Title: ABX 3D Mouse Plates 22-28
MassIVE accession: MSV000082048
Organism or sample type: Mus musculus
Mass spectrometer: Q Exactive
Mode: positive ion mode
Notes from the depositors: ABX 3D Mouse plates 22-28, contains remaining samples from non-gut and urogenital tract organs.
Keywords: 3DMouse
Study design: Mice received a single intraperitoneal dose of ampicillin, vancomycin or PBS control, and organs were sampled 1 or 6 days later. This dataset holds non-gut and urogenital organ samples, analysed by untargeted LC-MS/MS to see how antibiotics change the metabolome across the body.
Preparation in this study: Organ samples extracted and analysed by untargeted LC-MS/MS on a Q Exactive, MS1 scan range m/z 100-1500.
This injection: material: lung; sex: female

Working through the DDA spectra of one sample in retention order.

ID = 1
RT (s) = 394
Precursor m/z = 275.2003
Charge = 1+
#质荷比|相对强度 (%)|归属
69.0703|4|C5H9+
111.0805|21|C7H11O+
123.0804|7|C8H11O+
135.0805|14|C9H11O+
171.1168|6|C13H15+
181.1223|15|C11H17O2+
191.1431|100|C13H19O+
192.1464|8|
275.2004|30|C18H27O2+ (precursor)
//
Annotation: Composition C18H27O2+; not identified further.

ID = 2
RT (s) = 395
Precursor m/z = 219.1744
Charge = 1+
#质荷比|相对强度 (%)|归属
57.0704|20|C4H9+
91.0542|11|C7H7+
105.0701|8|C8H9+
117.0698|9|C9H9+
119.0856|7|C9H11+
131.0855|11|C10H11+
141.0696|6|
157.1012|13|C12H13+
159.1170|14|C12H15+
163.1118|7|C11H15O+
173.1322|5|C13H17+
183.1171|8|
201.1275|10|
219.1746|100|C15H23O+ (precursor)
//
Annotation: Likely formula C15H22O ([M+H]+, ion C15H23O+).
Ranked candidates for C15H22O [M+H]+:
0.15 3,5-Di-tert-butylbenzaldehyde, CC(C)(C)c1cc(C=O)cc(C(C)(C)C)c1
0.85 not listed

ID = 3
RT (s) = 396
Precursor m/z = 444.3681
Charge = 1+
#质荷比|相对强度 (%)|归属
60.0812|12|C3H10N+
85.0285|100|C4H5O2+
444.3678|44|C25H50NO5+ (precursor)
//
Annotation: [M+H]+ of CAR 18:0;O, C25H49NO5 (rule-based lipid annotation).

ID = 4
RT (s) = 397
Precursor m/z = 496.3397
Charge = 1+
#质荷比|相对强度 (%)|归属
86.0963|17|C5H12N+
104.1071|73|C5H14NO+
184.0735|100|C5H15NO4P+
496.3405|6|C24H51NO7P+ (precursor)
//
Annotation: Fragments are those of a lysophosphatidylcholine. Mass fits LPC 16:0, C24H50NO7P, as [M+H]+.

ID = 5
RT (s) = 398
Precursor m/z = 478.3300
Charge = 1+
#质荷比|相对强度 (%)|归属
57.0707|5|C4H9+
76.9803|5|
86.0965|100|C5H12N+
95.0856|7|C7H11+
124.9998|11|C2H6O4P+
163.0156|28|C5H8O4P+
256.8832|6|
331.0910|6|
351.2086|6|
378.2958|6|
417.8872|5|
478.3295|97|C24H49NO6P+ (precursor)
//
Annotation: Composition C24H49NO6P+; not identified further. Class: Glycerophospholipids.

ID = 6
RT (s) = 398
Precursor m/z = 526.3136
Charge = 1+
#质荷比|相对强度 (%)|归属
57.0340|5|C3H5O+
57.0704|19|C4H9+
69.0702|4|C5H9+
71.0858|17|C5H11+
81.0701|7|C6H9+
83.0857|5|C6H11+
85.1013|11|C6H13+
88.0394|5|C3H6NO2+
95.0856|10|C7H11+
97.1012|6|C7H13+
109.1012|7|C8H13+
341.3053|100|C21H41O3+
342.3086|13|
//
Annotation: Composition C24H49NO9P+; not identified further. Class: Glycerophospholipids.

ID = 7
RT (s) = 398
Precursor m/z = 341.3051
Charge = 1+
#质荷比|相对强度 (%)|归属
57.0340|21|C3H5O+
57.0704|68|C4H9+
67.0546|9|C5H7+
69.0702|11|C5H9+
71.0858|56|C5H11+
81.0700|21|C6H9+
83.0856|15|C6H11+
85.1013|36|C6H13+
95.0855|32|C7H11+
97.1012|16|C7H13+
109.1012|17|C8H13+
123.1168|7|C9H15+
285.2784|7|C18H37O2+
341.3052|100|C21H41O3+ (precursor)
//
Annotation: Composition C21H41O3+; not identified further. Class: Glycerolipids. Possibly formed in the source.

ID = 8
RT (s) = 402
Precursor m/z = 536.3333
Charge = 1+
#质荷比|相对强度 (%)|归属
71.0494|41|C4H7O+
99.0441|46|C5H7O2+
104.1068|12|C5H14NO+
129.0546|14|C6H9O3+
173.0808|100|C8H13O4+
174.0840|6|
184.0729|18|C5H15NO4P+
266.2846|12|C18H36N+
364.2619|24|C18H39NO4P+
//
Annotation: Composition C26H51NO8P+; not identified further. Class: Glycerophospholipids.

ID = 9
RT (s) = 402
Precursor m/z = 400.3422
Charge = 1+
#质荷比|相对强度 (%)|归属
60.0812|12|C3H10N+
85.0285|100|C4H5O2+
341.2688|6|C20H37O4+
400.3422|42|C23H46NO4+ (precursor)
//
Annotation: Composition C23H46NO4+; not identified further. Class: Fatty Acyls.

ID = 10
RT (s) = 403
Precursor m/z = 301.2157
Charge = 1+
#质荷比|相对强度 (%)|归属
69.0702|56|C5H9+
71.0859|31|C5H11+
93.0701|26|C7H9+
129.0696|26|C10H9+
131.0859|24|C10H11+
139.1118|24|C9H15O+
141.1276|38|C9H17O+
143.0856|15|C11H11+
161.0958|24|C11H13O+
163.1117|14|C11H15O+
217.1595|15|C15H21O+
236.8788|26|
283.2054|42|C20H27O+
301.2155|100|C20H29O2+ (precursor)
//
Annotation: Composition C20H29O2+; not identified further.

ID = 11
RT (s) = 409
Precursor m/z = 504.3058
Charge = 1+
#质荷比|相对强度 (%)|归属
62.9862|5|
112.9654|6|
120.9663|13|
145.9978|9|C2H6NNaO3P+
186.2256|6|
195.0035|14|C3H9NaO6P+
224.1293|6|
278.8954|8|
312.8559|7|
341.3039|27|C21H41O3+
443.2515|11|
461.2644|100|C21H43NaO7P+
462.2674|13|
//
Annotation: Lipid LPE 18:0 (C23H48NO7P, [M+Na]+); chains and positions are not fixed.

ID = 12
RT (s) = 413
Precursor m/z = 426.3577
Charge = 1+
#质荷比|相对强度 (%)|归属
60.0812|12|C3H10N+
85.0285|100|C4H5O2+
426.3577|34|C25H48NO4+ (precursor)
//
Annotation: Composition C25H48NO4+; not identified further. Class: Fatty Acyls.

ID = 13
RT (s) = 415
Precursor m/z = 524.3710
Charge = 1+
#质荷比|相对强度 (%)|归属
60.0812|5|C3H10N+
86.0965|18|C5H12N+
104.1070|87|C5H14NO+
124.9999|7|C2H6O4P+
184.0734|100|C5H15NO4P+
506.3592|4|C26H53NO6P+
524.3704|8|C26H55NO7P+ (precursor)
//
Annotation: lysophosphatidylcholine; LPC 18:0; C26H54NO7P; [M+H]+.

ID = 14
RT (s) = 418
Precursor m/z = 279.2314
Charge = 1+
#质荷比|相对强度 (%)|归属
67.0546|32|C5H7+
71.0857|8|C5H11+
81.0336|27|C5H5O+
81.0699|49|C6H9+
93.0567|6|
95.0492|100|C6H7O+
95.0856|41|C7H11+
107.0857|8|C8H11+
109.1011|7|C8H13+
121.1014|6|C9H13+
122.0305|7|
221.1914|14|
264.8656|7|
279.2316|28|C18H31O2+ (precursor)
//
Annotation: Composition C18H31O2+; not identified further.

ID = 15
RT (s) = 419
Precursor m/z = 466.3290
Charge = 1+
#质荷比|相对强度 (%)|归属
84.0810|13|C5H10N+
155.0105|9|C3H8O5P+
294.3151|100|C20H40N+
295.3184|13|
312.3255|48|C20H42NO+
313.3293|5|
392.2934|7|C20H43NO4P+
448.3181|18|C23H47NO5P+
466.3293|17|C23H49NO6P+ (precursor)
//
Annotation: Likely formula C23H48NO6P ([M+H]+, ion C23H49NO6P+). Class: Glycerophospholipids.
Ranked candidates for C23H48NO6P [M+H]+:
0.09 CCCCCCCCC=CCCCCCCCCNCCOP(=O)(O)OCC(O)CO (in silico)
0.91 not listed

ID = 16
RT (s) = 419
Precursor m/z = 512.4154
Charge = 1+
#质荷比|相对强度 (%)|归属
89.0598|100|C4H9O2+
133.0859|67|C6H13O3+
177.1122|18|C8H17O4+
327.2012|27|C14H31O8+
//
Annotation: Likely formula C26H54O8 ([M+NH4]+, ion C26H58NO8+). Class: Organooxygen compounds.
Ranked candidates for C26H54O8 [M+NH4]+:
0.30 Dodecylheptaglycol, CCCCCCCCCCCCOCCOCCOCCOCCOCCOCCOCCO
0.05 CCCCCCCCCCC(C)OCCOCCOCCOCCOCCOCCOCCO (in silico)
0.65 not listed

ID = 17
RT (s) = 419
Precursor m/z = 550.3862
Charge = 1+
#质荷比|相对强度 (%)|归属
60.0813|5|C3H10N+
86.0965|20|C5H12N+
104.1070|83|C5H14NO+
125.0002|7|C2H6O4P+
184.0734|100|C5H15NO4P+
550.3887|9|C28H57NO7P+ (precursor)
//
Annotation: Level 3: LPC 20:1 | C28H56NO7P | [M+H]+. Double-bond position and branching are not determined.

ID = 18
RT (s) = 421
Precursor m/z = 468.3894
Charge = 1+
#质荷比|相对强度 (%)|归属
89.0598|100|
133.0860|59|
177.1122|14|
283.1749|38|C12H27O7+
//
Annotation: Likely formula C24H50O7 ([M+NH4]+, ion C24H54NO7+). Class: Organooxygen compounds.
Ranked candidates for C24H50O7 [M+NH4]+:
0.15 Hexaethylene glycol monododecyl ether, CCCCCCCCCCCCOCCOCCOCCOCCOCCOCCO
0.05 CCCCCCCCCCC(C)OCCOCCOCCOCCOCCOCCO (in silico)
0.04 CCCCCCCC(CCCC)OCCOCCOCCOCCOCCOCCO
0.76 not listed

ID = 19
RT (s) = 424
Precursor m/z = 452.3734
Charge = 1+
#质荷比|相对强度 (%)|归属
60.0812|13|C3H10N+
69.0702|9|C5H9+
83.0857|5|C6H11+
85.0286|100|C4H5O2+
89.0598|8|
452.3733|42|C27H50NO4+ (precursor)
//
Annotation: Composition C27H50NO4+; not identified further. Class: Fatty Acyls.

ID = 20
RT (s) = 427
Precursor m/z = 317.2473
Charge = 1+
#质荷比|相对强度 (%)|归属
67.0547|20|C5H7+
91.0543|31|C7H7+
95.0857|17|C7H11+
105.0698|27|C8H9+
119.0857|19|C9H11+
131.0856|35|C10H11+
145.1011|27|C11H13+
169.1011|27|C13H13+
183.1176|26|
201.1272|22|C14H17O+
243.2100|25|C18H27+
267.2105|24|C20H27+
285.2220|34|C20H29O+
317.2466|100|C21H33O2+ (precursor)
//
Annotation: Composition C21H33O2+; not identified further.
